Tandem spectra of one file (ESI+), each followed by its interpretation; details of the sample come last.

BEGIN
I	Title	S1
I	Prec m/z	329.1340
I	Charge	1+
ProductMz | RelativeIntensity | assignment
329.134 | 96 | C14H21N2O7+ precursor
311.125 | 11 | C14H19N2O6+ (loss of H2O)
299.120 | 17 | C13H19N2O6+ (loss of CH2O)
283.126 | 19 | C13H19N2O5+ (loss of CH2O2)
280.098 | 12 | 
279.097 | 100 | C13H15N2O5+ (loss of CH6O2)
265.117 | 6 | C13H17N2O4+ (loss of CH2O2 + H2O)
253.120 | 8 | C12H17N2O4+ (loss of C2H4O3)
235.108 | 13 | C12H15N2O3+ (loss of C2H6O4)
233.090 | 8 | C12H13N2O3+ (loss of C2H8O4)
226.094 | 7 | 
211.068 | 12 | 
205.095 | 7 | C11H13N2O2+ (loss of C3H8O5)
116.066 | 6 | 
END
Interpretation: Likely formula C14H20N2O7 ([M+H]+, ion C14H21N2O7+). Likely class: Carboxylic acids and derivatives. Retention time: 2.2 min.
Structure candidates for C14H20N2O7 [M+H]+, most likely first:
  COC1=C(NCC(=O)O)C=C(CO)CC1=NC(C(=O)O)C(C)O (in silico): 0.11
  CC=C(NC1=C(OC)C(=NCC(=O)O)CC(O)(CO)C1)C(=O)O: 0.08
  other: 0.81

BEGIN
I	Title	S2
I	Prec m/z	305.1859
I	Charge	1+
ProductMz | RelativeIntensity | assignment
305.187 | 71 | C17H25N2O3+ precursor
287.174 | 3 | 
287.142 | 5 | 
277.187 | 3 | 
246.166 | 7 | 
245.166 | 24 | C15H21N2O+ (loss of C2H4O2)
230.113 | 4 | 
181.105 | 16 | 
180.102 | 100 | C10H14NO2+ (loss of C7H11NO)
168.100 | 9 | C9H14NO2+ (loss of C8H11NO)
167.091 | 5 | 
166.086 | 38 | C9H12NO2+ (loss of C8H13NO)
162.089 | 4 | 
138.090 | 17 | C8H12NO+ (loss of C9H13NO2)
END
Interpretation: Ion formula C17H25N2O3+; adduct and structure open. Retention time: 2.8 min.

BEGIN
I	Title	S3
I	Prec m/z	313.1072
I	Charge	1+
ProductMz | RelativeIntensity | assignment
311.140 | 5 | 
297.109 | 7 | 
296.101 | 14 | 
295.095 | 100 | C18H15O4+ (loss of H2O)
278.143 | 6 | 
268.106 | 7 | 
267.101 | 46 | C17H15O3+ (loss of CH2O2)
249.090 | 11 | C17H13O2+ (loss of CH2O2 + H2O)
225.091 | 11 | C15H13O2+ (loss of C3H4O3)
222.103 | 5 | 
221.097 | 7 | C16H13O+ (loss of C2H4O4)
149.057 | 37 | 
126.088 | 16 | 
107.044 | 6 | 
END
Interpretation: Likely formula C18H16O5 ([M+H]+, ion C18H17O5+). Retention time: 2.8 min.

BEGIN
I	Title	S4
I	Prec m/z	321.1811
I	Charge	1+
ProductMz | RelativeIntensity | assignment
321.181 | 100 | C17H25N2O4+ precursor
319.165 | 11 | 
303.170 | 68 | C17H23N2O3+ (loss of H2O)
294.186 | 12 | 
293.188 | 27 | 
276.177 | 16 | 
275.174 | 38 | C16H23N2O2+ (loss of CH2O2)
196.095 | 46 | C10H14NO3+ (loss of C7H11NO)
178.085 | 65 | C10H12NO2+ (loss of C7H13NO2)
168.101 | 77 | C9H14NO2+ (loss of C8H11NO2)
150.088 | 22 | 
136.072 | 22 | 
126.087 | 21 | 
108.075 | 13 | 
END
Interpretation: Likely formula C17H24N2O4 ([M+H]+, ion C17H25N2O4+). Retention time: 3.0 min.

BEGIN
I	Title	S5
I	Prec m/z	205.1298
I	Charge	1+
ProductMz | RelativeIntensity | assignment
205.128 | 100 | C10H18N2NaO+ precursor
196.128 | 9 | 
179.126 | 15 | 
178.118 | 48 | C9H17NNaO+ (loss of HCN)
172.042 | 5 | 
149.021 | 5 | 
144.083 | 6 | 
113.961 | 7 | 
END
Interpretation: Ion formula C10H18N2NaO+; adduct and structure open. Retention time: 3.0 min.

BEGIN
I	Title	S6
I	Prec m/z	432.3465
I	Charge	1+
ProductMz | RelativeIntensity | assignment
430.333 | 23 | 
430.267 | 8 | 
415.338 | 30 | 
414.337 | 100 | C27H44NO2+ (loss of H2O)
414.220 | 12 | 
390.306 | 21 | 
372.288 | 7 | C24H38NO2+ (loss of C3H8O)
371.729 | 7 | 
343.114 | 7 | 
309.119 | 9 | 
259.092 | 7 | 
247.099 | 6 | 
180.100 | 15 | C10H14NO2+
153.089 | 9 | C9H13O2+
END
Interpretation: Ion formula C27H46NO3+; adduct and structure open. Retention time: 3.3 min.

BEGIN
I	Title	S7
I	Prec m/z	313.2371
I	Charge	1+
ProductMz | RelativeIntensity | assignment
296.231 | 18 | 
295.227 | 100 | C18H31O3+ (loss of H2O)
294.219 | 12 | 
293.214 | 11 | 
277.217 | 46 | C18H29O2+ (loss of 2 H2O)
249.221 | 14 | C17H29O+ (loss of CH2O2 + H2O)
189.112 | 16 | C9H17O4+ (loss of C9H16)
173.116 | 10 | C9H17O3+ (loss of C9H16O)
149.084 | 11 | 
149.060 | 44 | C9H9O2+ (loss of C9H24O2)
127.108 | 24 | 
119.086 | 11 | C9H11+ (loss of C9H22O4)
107.084 | 14 | C8H11+
105.032 | 8 | C7H5O+
END
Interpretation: Likely formula C18H32O4 ([M+H]+, ion C18H33O4+). Retention time: 4.1 min.

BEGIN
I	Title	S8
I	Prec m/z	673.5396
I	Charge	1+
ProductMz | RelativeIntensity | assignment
656.533 | 7 | 
655.529 | 13 | C42H71O5+ (loss of H2O)
637.517 | 12 | C42H69O4+ (loss of 2 H2O)
374.277 | 15 | 
373.273 | 68 | C24H37O3+
357.277 | 11 | C24H37O2+
356.267 | 37 | 
355.264 | 100 | C24H35O2+
338.257 | 8 | 
337.252 | 18 | C24H33O+
310.265 | 6 | 
309.257 | 12 | C23H33+
283.265 | 8 | 
245.150 | 7 | 
END
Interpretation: Likely formula C42H72O6 ([M+H]+, ion C42H73O6+). Retention time: 6.1 min.
Structure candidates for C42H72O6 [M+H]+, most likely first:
  CCCCCCC(O)CCCCCCCCCCC(=O)OC1CCC2(C)C(CCC3C2CC(=O)C2(C)C(C(C)CCC(=O)O)CCC32)C1 (in silico): 0.09
  CCCCCCCCC=CCCCCCCCC(=O)OC1CCC2(C)C(C1)CC(O)C1C2CC(O)C2(C)C(C(C)CCC(=O)O)CCC12: 0.07
  other: 0.84

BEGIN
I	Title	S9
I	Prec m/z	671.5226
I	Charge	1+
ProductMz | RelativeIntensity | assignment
655.530 | 11 | 
374.277 | 11 | 
373.275 | 64 | C24H37O3+
357.276 | 10 | C24H37O2+
356.265 | 18 | 
355.262 | 100 | C24H35O2+
338.252 | 6 | 
337.251 | 11 | C24H33O+
310.257 | 7 | 
309.258 | 24 | C23H33+
300.262 | 13 | 
299.259 | 26 | C18H35O3+
297.244 | 8 | C18H33O3+
245.155 | 10 | C16H21O2+
END
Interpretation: Likely formula C42H70O6 ([M+H]+, ion C42H71O6+). Retention time: 6.2 min.

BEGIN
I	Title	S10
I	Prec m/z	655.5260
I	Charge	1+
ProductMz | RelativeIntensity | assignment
655.521 | 50 | C37H71N2O7+ precursor
638.515 | 20 | 
637.516 | 44 | C37H69N2O6+ (loss of H2O)
413.301 | 32 | C22H41N2O5+
396.293 | 14 | C19H42NO7+
395.289 | 29 | C22H39N2O4+
337.105 | 14 | 
330.267 | 23 | 
326.267 | 39 | C19H36NO3+
309.260 | 32 | 
308.260 | 100 | C19H34NO2+
280.262 | 28 | C18H34NO+
251.239 | 25 | 
163.071 | 17 | C5H11N2O4+
END
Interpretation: Likely formula C37H70N2O7 ([M+H]+, ion C37H71N2O7+). Retention time: 6.7 min.
Structure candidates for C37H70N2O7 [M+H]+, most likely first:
  CC(C)CCCCCCCCCCCC(=O)OC(CCCCCCCCCCCC(C)C)CC(=O)NCC(=O)NC(CO)C(=O)O: 0.45
  NAGlySer 15:0/17:0, CCCCCCCCCCCCCCC(=O)OC(CCCCCCCC)CCCCCCCC(=O)NCC(=O)NC(CO)C(=O)O: 0.17
  other: 0.38

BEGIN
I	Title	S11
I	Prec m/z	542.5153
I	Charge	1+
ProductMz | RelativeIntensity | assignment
542.516 | 75 | C33H68NO4+ precursor
539.521 | 3 | 
525.508 | 46 | 
524.505 | 100 | C33H66NO3+ (loss of H2O)
507.508 | 6 | 
272.256 | 12 | C16H34NO2+
270.280 | 12 | C17H36NO+
252.270 | 19 | C17H34N+
240.269 | 6 | C16H34N+
231.134 | 3 | 
225.022 | 4 | 
167.039 | 4 | 
152.031 | 3 | 
84.085 | 3 | 
END
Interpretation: Likely formula C33H67NO4 ([M+H]+, ion C33H68NO4+). Retention time: 6.8 min.

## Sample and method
Organism: Homo sapiens
Instrument: maXis
Study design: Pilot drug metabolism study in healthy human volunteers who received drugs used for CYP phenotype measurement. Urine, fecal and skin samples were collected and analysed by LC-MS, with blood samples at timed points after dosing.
Clinical group: healthy
Material: feces
Project: DrugMetabolism
Repository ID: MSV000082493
